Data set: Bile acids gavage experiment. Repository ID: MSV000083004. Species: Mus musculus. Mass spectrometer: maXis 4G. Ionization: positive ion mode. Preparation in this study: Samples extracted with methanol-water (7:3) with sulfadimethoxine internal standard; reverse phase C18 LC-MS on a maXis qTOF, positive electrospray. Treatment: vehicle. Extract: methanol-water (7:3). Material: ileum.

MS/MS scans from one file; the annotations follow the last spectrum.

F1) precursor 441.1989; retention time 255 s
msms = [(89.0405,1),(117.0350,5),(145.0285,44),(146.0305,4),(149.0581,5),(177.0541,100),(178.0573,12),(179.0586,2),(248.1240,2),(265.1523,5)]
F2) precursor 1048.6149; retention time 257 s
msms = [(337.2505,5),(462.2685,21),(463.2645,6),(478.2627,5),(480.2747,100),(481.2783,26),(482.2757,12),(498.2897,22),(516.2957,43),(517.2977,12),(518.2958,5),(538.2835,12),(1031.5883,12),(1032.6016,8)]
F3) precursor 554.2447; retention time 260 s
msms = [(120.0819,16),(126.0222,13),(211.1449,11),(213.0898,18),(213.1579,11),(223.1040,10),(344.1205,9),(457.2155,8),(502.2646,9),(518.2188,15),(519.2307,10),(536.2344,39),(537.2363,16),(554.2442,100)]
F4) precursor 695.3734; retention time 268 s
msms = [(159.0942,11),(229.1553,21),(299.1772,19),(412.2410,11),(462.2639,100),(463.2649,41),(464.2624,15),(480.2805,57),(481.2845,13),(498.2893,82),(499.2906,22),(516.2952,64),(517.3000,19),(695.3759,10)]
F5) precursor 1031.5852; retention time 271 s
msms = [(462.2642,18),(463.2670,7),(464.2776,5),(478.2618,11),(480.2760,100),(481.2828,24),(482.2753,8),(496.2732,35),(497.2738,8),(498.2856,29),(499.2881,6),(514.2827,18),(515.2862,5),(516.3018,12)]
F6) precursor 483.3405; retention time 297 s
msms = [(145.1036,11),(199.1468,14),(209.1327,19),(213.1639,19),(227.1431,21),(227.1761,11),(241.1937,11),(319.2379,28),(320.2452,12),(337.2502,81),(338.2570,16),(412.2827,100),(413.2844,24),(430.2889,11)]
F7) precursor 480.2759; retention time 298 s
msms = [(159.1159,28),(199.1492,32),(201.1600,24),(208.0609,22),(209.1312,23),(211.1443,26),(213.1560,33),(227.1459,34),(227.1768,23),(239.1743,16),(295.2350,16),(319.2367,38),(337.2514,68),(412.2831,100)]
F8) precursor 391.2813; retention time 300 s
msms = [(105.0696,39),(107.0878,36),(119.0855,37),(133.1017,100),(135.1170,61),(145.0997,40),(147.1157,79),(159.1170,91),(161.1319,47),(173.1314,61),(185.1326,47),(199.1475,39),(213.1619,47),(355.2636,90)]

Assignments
F1 (441.1989): [M+H]+ of C24H28N2O6. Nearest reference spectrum Diferuloyl putrescine, COc1cc(C=CC(=O)NCCCCNC(=O)C=Cc2ccc(O)c(OC)c2)ccc1O; the fit is partial, so an isomer is as likely. (Benzenoids / Phenols)
F2 (1048.6149): The ion is C52H94N3O14S2+. This ion alone may not settle the call.
F3 (554.2447): Formula only (level 4): ion C26H33FN9O2S+; adduct uncertain.
F4 (695.3734): The ion is C32H59N2O12S+. This ion alone may not settle the call.
F5 (1031.5852): The ion is C52H91N2O14S2+. Class: Steroids and steroid derivatives. Confidence 1.00.
Candidates for C26H45NO7S [2M+H]+, with the chance of each: taurohyocholic acid, CC(CCC(=O)NCCS(=O)(=O)O)C1CCC2C3C(O)C(O)C4CC(O)CCC4(C)C3CCC12C: 0.30 | other: 0.70
F6 (483.3405): C26H43NO6, [M+NH4]+: glycocholic acid or an isomer (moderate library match). C12C(O)CC3CC(O)CCC3(C)C1CC(O)C1(C)C(C(C)CCC(=O)NCC(=O)O)CCC21. Belongs to Lipids and lipid-like molecules > Steroids and steroid derivatives.
F7 (480.2759): The ion is C26H42NO5S+. Class: Steroids and steroid derivatives.
F8 (391.2813): Ion C24H39O4+, likely [M+H]+ of C24H38O4; structure open. Class: Steroids and steroid derivatives. Confidence 0.79.
Candidates, with the chance of each: CC(CCC(=O)O)C1CCC2C3CC(=O)C4CC(O)CCC4(C)C3CCC12C as [M+H]+: 0.16 | 3beta,7beta-Dihydroxychol-5-en-24-oic Acid, CC(CCC(=O)O)C1CCC2C3C(O)C=C4CC(O)CCC4(C)C3CCC12C as [M+H]+: 0.06 | Muricholic acid, CC(CCC(=O)O)C1CCC2C3C(O)C(O)C4CC(O)CCC4(C)C3CCC12C as [M+H-H2O]+: 0.04 | 12alpha-hydroxy-3-oxo-5beta-cholan-24-oate, CC(CCC(=O)O)C1CCC2C3CCC4CC(=O)CCC4(C)C3CC(O)C12C as [M+H]+: 0.04 | other: 0.70
